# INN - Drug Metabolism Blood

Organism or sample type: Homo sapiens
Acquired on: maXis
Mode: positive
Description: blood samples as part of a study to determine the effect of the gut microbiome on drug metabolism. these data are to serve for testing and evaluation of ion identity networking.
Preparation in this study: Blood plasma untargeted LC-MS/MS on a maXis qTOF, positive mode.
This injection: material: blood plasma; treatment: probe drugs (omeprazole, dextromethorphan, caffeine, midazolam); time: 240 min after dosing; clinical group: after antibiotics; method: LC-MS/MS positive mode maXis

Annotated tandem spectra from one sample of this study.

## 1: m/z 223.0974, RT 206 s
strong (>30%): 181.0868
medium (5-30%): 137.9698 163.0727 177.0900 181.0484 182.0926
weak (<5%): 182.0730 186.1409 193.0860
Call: Composition C12H15O4+; not identified further. Confidence 1.00.
Fragment ions: m/z 181.0868 C10H13O3+ (loss of C2H2O) | m/z 181.0484 C9H9O4+ (loss of C3H6) | m/z 177.0900 C11H13O2+ (loss of CH2O2)
Ranked candidates: 30% CMPF, CCCc1oc(CCC(=O)O)c(C(=O)O)c1C as [M+H-H2O]+ | 10% CC(=O)OC1=C(C)C(=O)C=C(C(C)C)C1=O as [M+H]+ | 60% not listed

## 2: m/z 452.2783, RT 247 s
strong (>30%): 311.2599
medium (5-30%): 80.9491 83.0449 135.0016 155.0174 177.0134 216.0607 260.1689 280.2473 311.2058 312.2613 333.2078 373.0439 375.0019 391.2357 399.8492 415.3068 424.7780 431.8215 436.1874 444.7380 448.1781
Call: [M+H]+ of LPE 16:1, C21H42NO7P (rule-based lipid annotation).
Fragment ions: m/z 333.2078 C20H29O4+ (loss of CH14NO3P) | m/z 311.2599 C19H35O3+ (loss of C2H8NO4P) | m/z 216.0607 C5H15NO6P+

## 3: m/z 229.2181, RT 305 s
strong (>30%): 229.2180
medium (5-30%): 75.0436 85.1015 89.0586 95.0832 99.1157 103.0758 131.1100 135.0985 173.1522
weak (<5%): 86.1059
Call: Likely formula C14H28O2 ([M+H]+, ion C14H29O2+). Confidence 0.97.
Fragment ions: m/z 229.2180 C14H29O2+ (precursor) | m/z 173.1522 C10H21O2+ (loss of C4H8) | m/z 103.0758 C5H11O2+ (loss of C9H18) | m/z 99.1157 C7H15+ (loss of C7H14O2) | m/z 85.1015 C6H13+ (loss of C8H16O2) | m/z 75.0436 C3H7O2+ (loss of C11H22)

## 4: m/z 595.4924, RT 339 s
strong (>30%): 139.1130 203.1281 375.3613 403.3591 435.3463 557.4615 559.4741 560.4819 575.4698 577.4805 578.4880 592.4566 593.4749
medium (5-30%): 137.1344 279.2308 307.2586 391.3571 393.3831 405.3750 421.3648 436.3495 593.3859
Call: Tentative composition C36H67O6+. Confidence 0.59.
Fragment ions: m/z 577.4805 C36H65O5+ (loss of H2O) | m/z 559.4741 C36H63O4+ (loss of 2 H2O) | m/z 435.3463 C27H47O4+ (loss of C9H20O2) | m/z 421.3648 C27H49O3+ (loss of C9H18O3) | m/z 405.3750 C27H49O2+ (loss of C9H18O4) | m/z 403.3591 C27H47O2+ (loss of C9H20O4) | m/z 391.3571 C26H47O2+ | m/z 375.3613 C26H47O+ | m/z 279.2308 C18H31O2+ | m/z 203.1281 C10H19O4+ | m/z 139.1130 C9H15O+ | m/z 137.1344 C10H17+
